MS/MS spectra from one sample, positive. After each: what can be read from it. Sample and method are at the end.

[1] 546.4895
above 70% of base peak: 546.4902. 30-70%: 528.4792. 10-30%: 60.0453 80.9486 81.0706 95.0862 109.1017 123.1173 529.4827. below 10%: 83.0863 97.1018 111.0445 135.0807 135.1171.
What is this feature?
Best ion formula, uncertain: C35H64NO3+. Observed at 7.4 min.
Peaks:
- 546.4902: C35H64NO3+ (precursor)
- 528.4792: C35H62NO2+
- 135.1171: C10H15+
- 135.0807: C9H11O+
- 111.0445: C6H7O2+
- 109.1017: C8H13+
- 97.1018: C7H13+
- 95.0862: C7H11+
- 83.0863: C6H11+
- 81.0706: C6H9+
- 60.0453: C2H6NO+

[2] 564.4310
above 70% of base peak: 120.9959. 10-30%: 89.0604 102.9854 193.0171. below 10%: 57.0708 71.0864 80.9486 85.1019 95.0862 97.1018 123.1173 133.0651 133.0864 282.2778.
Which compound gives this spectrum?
Likely formula C30H58O6S ([M+NH4]+, ion C30H62NO6S+). Observed at 7.6 min.
Possible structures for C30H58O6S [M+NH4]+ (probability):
- Propanoic acid, 3,3'-sulfonylbis-, didodecyl ester, CCCCCCCCCCCCOC(=O)CCS(=O)(=O)CCC(=O)OCCCCCCCCCCCC: 0.16
- CCCCCCCCCCC(C)OC(=O)CCS(=O)(=O)CCC(=O)OC(C)CCCCCCCCCC (in silico): 0.03
- none of these: 0.81
Peaks:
- 193.0171: C6H9O5S+
- 133.0651: C9H9O+
- 120.9959: C3H5O3S+
- 102.9854: C3H3O2S+
- 97.1018: C7H13+
- 95.0862: C7H11+
- 85.1019: C6H13+
- 71.0864: C5H11+
- 57.0708: C4H9+

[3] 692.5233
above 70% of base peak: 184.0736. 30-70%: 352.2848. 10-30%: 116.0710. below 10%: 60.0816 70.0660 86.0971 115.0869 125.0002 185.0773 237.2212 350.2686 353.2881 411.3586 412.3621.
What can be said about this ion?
phosphatidylcholine; PC 29:0; C37H74NO8P; [M+H]+. Observed at 7.7 min.
Peaks:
- 352.2848: C21H38NO3+
- 184.0736: C5H15NO4P+
- 116.0710: C5H10NO2+
- 86.0971: C5H12N+
- 70.0660: C4H8N+

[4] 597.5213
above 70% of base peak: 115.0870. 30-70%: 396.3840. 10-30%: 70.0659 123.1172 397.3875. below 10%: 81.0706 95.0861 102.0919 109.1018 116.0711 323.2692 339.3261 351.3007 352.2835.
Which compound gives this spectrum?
Likely formula C35H68N2O5 ([M+H]+, ion C35H69N2O5+). Likely class: Carboxylic acids and derivatives. Observed at 7.8 min.
Possible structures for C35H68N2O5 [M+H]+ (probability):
- CCCCCCCCCCCCCCCC(=O)OC(CCCCCC)CCCCCCC(=O)NC(CCCN)C(=O)O: 0.14
- CCCCCCCCCCCCCC(=O)OC(CCCCCCCCCCCCC)CC(=O)NC(CCCN)C(=O)O (in silico): 0.07
- 5-amino-2-(9-decanoyloxyicosanoylamino)pentanoic acid, CCCCCCCCCCCC(CCCCCCCC(=O)NC(CCCN)C(=O)O)OC(=O)CCCCCCCCC: 0.05
- none of these: 0.74
Peaks:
- 396.3840: C25H50NO2+
- 351.3007: C21H39N2O2+
- 339.3261: C22H43O2+
- 323.2692: C19H35N2O2+
- 116.0711: C5H10NO2+
- 115.0870: C5H11N2O+
- 102.0919: C5H12NO+
- 95.0861: C7H11+
- 81.0706: C6H9+
- 70.0659: C4H8N+

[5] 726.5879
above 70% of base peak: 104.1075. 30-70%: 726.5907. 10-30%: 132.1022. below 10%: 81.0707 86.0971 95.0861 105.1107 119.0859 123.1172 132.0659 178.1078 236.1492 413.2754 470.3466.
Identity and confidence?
Best ion formula, uncertain: C42H80NO8+. Observed at 7.9 min.
Peaks:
- 726.5907: C42H80NO8+ (precursor)
- 178.1078: C7H16NO4+
- 132.1022: C6H14NO2+
- 119.0859: C9H11+
- 104.1075: C5H14NO+
- 86.0971: C5H12N+

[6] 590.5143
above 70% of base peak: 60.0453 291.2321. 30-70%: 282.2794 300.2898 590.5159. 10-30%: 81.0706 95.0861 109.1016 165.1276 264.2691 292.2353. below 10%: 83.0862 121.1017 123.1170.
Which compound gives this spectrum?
Best ion formula, uncertain: C37H68NO4+. Observed at 8.0 min.
Peaks:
- 590.5159: C37H68NO4+ (precursor)
- 300.2898: C18H38NO2+
- 291.2321: C19H31O2+
- 282.2794: C18H36NO+
- 264.2691: C18H34N+
- 165.1276: C11H17O+
- 121.1017: C9H13+
- 109.1016: C8H13+
- 95.0861: C7H11+
- 83.0862: C6H11+
- 81.0706: C6H9+
- 60.0453: C2H6NO+

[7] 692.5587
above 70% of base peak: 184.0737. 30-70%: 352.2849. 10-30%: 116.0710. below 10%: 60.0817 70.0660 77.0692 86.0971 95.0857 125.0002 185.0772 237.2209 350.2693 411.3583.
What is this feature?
[M+H]+ of PC O-30:0, C38H78NO7P (rule-based lipid annotation). Observed at 8.1 min.
Peaks:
- 352.2849: C21H38NO3+
- 350.2693: C21H36NO3+
- 184.0737: C5H15NO4P+
- 116.0710: C5H10NO2+
- 86.0971: C5H12N+

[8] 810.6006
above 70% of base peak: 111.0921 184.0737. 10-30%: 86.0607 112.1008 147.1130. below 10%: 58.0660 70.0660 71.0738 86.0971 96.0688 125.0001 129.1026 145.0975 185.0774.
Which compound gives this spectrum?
Lipid: PC 38:4 (C46H84NO8P, [M+H]+). Observed at 8.2 min.
Peaks:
- 184.0737: C5H15NO4P+
- 86.0971: C5H12N+
- 86.0607: C4H8NO+
- 70.0660: C4H8N+
- 58.0660: C3H8N+

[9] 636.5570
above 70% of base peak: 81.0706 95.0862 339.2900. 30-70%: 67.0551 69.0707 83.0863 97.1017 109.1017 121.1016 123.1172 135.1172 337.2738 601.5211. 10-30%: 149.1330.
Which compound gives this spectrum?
Head-group and chain ions give diacylglycerol: DG 18:1_18:2, C39H70O5, [M+NH4]+. Chain lengths come from the fragments; sn-positions and double-bond positions are open. Observed at 8.5 min.
Peaks:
- 601.5211: C39H69O4+
- 339.2900: C21H39O3+
- 337.2738: C21H37O3+
- 149.1330: C11H17+
- 135.1172: C10H15+
- 121.1016: C9H13+
- 109.1017: C8H13+
- 97.1017: C7H13+
- 95.0862: C7H11+
- 83.0863: C6H11+
- 81.0706: C6H9+
- 69.0707: C5H9+
- 67.0551: C5H7+

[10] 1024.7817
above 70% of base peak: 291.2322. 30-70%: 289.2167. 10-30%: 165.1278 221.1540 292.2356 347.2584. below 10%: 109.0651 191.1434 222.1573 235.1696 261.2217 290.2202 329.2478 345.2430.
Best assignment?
Unknown. Observed at 8.6 min.

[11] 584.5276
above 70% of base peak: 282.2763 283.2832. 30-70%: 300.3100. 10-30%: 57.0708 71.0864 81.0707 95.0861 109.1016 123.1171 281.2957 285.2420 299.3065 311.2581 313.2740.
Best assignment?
Level 3: DG 32:1 | C35H66O5 | [M+NH4]+. Observed at 8.6 min.
Peaks:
- 313.2740: C19H37O3+
- 311.2581: C19H35O3+
- 109.1016: C8H13+
- 95.0861: C7H11+
- 81.0707: C6H9+
- 71.0864: C5H11+
- 57.0708: C4H9+

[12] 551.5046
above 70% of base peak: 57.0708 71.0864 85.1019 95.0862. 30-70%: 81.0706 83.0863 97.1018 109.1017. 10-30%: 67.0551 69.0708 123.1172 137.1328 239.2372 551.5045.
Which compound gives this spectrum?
Composition C35H67O4+; not identified further. Likely class: Glycerolipids. Observed at 8.9 min.
Peaks:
- 551.5045: C35H67O4+ (precursor)
- 239.2372: C16H31O+
- 137.1328: C10H17+
- 109.1017: C8H13+
- 97.1018: C7H13+
- 95.0862: C7H11+
- 85.1019: C6H13+
- 83.0863: C6H11+
- 81.0706: C6H9+
- 71.0864: C5H11+
- 69.0708: C5H9+
- 67.0551: C5H7+
- 57.0708: C4H9+

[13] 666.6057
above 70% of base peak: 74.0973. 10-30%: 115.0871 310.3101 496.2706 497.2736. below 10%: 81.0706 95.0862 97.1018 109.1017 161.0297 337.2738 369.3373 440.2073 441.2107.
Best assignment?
Composition C41H80NO5+; not identified further. Likely class: Glycerolipids. Observed at 9.3 min.
Peaks:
- 369.3373: C23H45O3+
- 337.2738: C21H37O3+
- 109.1017: C8H13+
- 97.1018: C7H13+
- 95.0862: C7H11+
- 81.0706: C6H9+

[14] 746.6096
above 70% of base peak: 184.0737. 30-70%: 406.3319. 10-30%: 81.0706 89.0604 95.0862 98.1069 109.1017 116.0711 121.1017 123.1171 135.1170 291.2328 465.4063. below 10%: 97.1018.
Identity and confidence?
[M+H]+ of PC O-34:1, C42H84NO7P (rule-based lipid annotation). Observed at 9.5 min.
Peaks:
- 406.3319: C25H44NO3+
- 291.2328: C19H31O2+
- 184.0737: C5H15NO4P+
- 135.1170: C10H15+
- 121.1017: C9H13+
- 116.0711: C5H10NO2+
- 109.1017: C8H13+
- 97.1018: C7H13+
- 95.0862: C7H11+
- 81.0706: C6H9+

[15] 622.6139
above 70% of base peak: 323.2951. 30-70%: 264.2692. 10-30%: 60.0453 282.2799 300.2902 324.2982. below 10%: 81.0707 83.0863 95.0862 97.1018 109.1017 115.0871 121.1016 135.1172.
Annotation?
Lipid: Cer 18:1;O2/22:0 (C40H79NO3, [M+H]+). Observed at 9.5 min.
Peaks:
- 323.2951: C21H39O2+
- 300.2902: C18H38NO2+
- 282.2799: C18H36NO+
- 264.2692: C18H34N+
- 135.1172: C10H15+
- 121.1016: C9H13+
- 109.1017: C8H13+
- 97.1018: C7H13+
- 95.0862: C7H11+
- 83.0863: C6H11+
- 81.0707: C6H9+
- 60.0453: C2H6NO+

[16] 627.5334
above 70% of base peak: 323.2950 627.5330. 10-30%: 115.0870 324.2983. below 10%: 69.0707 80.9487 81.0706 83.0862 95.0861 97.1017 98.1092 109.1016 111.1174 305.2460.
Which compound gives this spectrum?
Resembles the [M+Na]+ spectrum of DG 36:2 (m/z 643.5272); the precursor differs by -O. So [M+Na]+ of C39H72O4. The link is tentative. Observed at 9.5 min.
Peaks:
- 627.5330: C39H72NaO4+ (precursor)
- 305.2460: C18H34NaO2+
- 111.1174: C8H15+
- 109.1016: C8H13+
- 97.1017: C7H13+
- 95.0861: C7H11+
- 83.0862: C6H11+
- 81.0706: C6H9+
- 69.0707: C5H9+

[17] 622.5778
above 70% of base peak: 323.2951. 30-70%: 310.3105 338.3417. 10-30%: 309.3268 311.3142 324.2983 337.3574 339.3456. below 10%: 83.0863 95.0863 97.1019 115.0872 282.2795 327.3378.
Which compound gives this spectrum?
Composition C39H76NO4+; not identified further. Likely class: Fatty Acyls. Observed at 9.7 min.
Peaks:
- 338.3417: C22H44NO+
- 323.2951: C21H39O2+
- 310.3105: C20H40NO+
- 282.2795: C18H36NO+
- 97.1019: C7H13+
- 95.0863: C7H11+
- 83.0863: C6H11+

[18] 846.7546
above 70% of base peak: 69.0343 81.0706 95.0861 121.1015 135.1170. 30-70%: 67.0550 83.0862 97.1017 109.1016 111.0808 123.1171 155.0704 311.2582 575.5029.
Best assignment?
[M+NH4]+ of TG 50:3, C53H96O6 (rule-based lipid annotation). Observed at 11.1 min.
Peaks:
- 311.2582: C19H35O3+
- 155.0704: C8H11O3+
- 135.1170: C10H15+
- 121.1015: C9H13+
- 111.0808: C7H11O+
- 109.1016: C8H13+
- 97.1017: C7H13+
- 95.0861: C7H11+
- 83.0862: C6H11+
- 81.0706: C6H9+
- 69.0343: C4H5O+
- 67.0550: C5H7+

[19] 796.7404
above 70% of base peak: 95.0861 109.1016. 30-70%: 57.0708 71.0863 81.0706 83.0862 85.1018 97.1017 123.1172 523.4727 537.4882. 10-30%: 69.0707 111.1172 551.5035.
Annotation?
Composition C49H98NO6+; not identified further. Observed at 11.3 min.
Peaks:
- 551.5035: C35H67O4+
- 537.4882: C34H65O4+
- 523.4727: C33H63O4+
- 111.1172: C8H15+
- 109.1016: C8H13+
- 97.1017: C7H13+
- 95.0861: C7H11+
- 85.1018: C6H13+
- 83.0862: C6H11+
- 81.0706: C6H9+
- 71.0863: C5H11+
- 69.0707: C5H9+
- 57.0708: C4H9+

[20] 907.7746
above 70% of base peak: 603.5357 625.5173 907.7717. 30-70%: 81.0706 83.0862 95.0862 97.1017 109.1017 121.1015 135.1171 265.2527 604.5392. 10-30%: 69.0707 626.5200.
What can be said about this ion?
Level 3: C57H104O6 | [M+Na]+ | TG 54:3 or isomer. Observed at 11.7 min.
Peaks:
- 907.7717: C57H104NaO6+ (precursor)
- 625.5173: C39H70NaO4+
- 135.1171: C10H15+
- 121.1015: C9H13+
- 109.1017: C8H13+
- 97.1017: C7H13+
- 95.0862: C7H11+
- 83.0862: C6H11+
- 81.0706: C6H9+
- 69.0707: C5H9+

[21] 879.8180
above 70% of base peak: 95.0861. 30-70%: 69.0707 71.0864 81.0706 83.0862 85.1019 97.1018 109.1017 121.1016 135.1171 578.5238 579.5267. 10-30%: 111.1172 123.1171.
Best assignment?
Composition C54H107N2O6+; not identified further. Another ion of the same compound would help confirm this. Observed at 11.8 min.
Peaks:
- 135.1171: C10H15+
- 121.1016: C9H13+
- 111.1172: C8H15+
- 109.1017: C8H13+
- 97.1018: C7H13+
- 95.0861: C7H11+
- 85.1019: C6H13+
- 83.0862: C6H11+
- 81.0706: C6H9+
- 71.0864: C5H11+
- 69.0707: C5H9+

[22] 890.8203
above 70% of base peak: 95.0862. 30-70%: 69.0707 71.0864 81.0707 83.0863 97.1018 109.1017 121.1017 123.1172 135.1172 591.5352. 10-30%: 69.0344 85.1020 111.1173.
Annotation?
Composition C56H108NO6+; not identified further. Observed at 12.0 min.
Peaks:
- 591.5352: C38H71O4+
- 135.1172: C10H15+
- 121.1017: C9H13+
- 111.1173: C8H15+
- 109.1017: C8H13+
- 97.1018: C7H13+
- 95.0862: C7H11+
- 85.1020: C6H13+
- 83.0863: C6H11+
- 81.0707: C6H9+
- 71.0864: C5H11+
- 69.0707: C5H9+
- 69.0344: C4H5O+

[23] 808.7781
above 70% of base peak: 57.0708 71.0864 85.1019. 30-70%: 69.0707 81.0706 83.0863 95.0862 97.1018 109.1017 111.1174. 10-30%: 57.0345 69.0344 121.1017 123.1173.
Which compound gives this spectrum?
Likely formula C51H98O5 ([M+NH4]+, ion C51H102NO5+). Likely class: Glycerolipids. Observed at 12.1 min.
Peaks:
- 121.1017: C9H13+
- 111.1174: C8H15+
- 109.1017: C8H13+
- 97.1018: C7H13+
- 95.0862: C7H11+
- 85.1019: C6H13+
- 83.0863: C6H11+
- 81.0706: C6H9+
- 71.0864: C5H11+
- 69.0707: C5H9+
- 69.0344: C4H5O+
- 57.0708: C4H9+
- 57.0345: C3H5O+

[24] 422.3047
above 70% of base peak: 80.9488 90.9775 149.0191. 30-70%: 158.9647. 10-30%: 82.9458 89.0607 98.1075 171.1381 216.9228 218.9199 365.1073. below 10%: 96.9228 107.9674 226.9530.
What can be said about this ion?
No confident match or formula. Observed at 19.1 min.

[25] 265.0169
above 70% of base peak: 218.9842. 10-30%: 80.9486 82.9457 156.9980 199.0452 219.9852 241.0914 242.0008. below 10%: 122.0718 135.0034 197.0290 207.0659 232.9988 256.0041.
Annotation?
No annotation. Observed at 20.0 min.

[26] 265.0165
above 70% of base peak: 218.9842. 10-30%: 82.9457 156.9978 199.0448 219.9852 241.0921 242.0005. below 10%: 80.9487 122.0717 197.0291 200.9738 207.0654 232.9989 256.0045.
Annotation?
Unknown. Observed at 20.2 min.

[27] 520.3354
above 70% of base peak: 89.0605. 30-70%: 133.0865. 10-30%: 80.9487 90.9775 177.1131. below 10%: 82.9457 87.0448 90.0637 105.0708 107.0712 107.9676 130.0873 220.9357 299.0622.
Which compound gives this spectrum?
Composition C22H50NO12+; not identified further. Observed at 20.4 min.
Peaks:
- 177.1131: C8H17O4+
- 133.0865: C6H13O3+
- 107.0712: C4H11O3+
- 105.0708: C8H9+
- 89.0605: C4H9O2+
- 87.0448: C4H7O2+

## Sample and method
Sample origin: Mus musculus
Instrument: Q Exactive Plus
Strain: Neuro-2a
Treatment: imidacloprid
Material: cells
Project: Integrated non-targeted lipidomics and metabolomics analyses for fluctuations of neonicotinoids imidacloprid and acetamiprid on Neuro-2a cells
Keywords: imidacloprid, acetamiprid, Neuro-2a cells, lipidomics, metabolomics
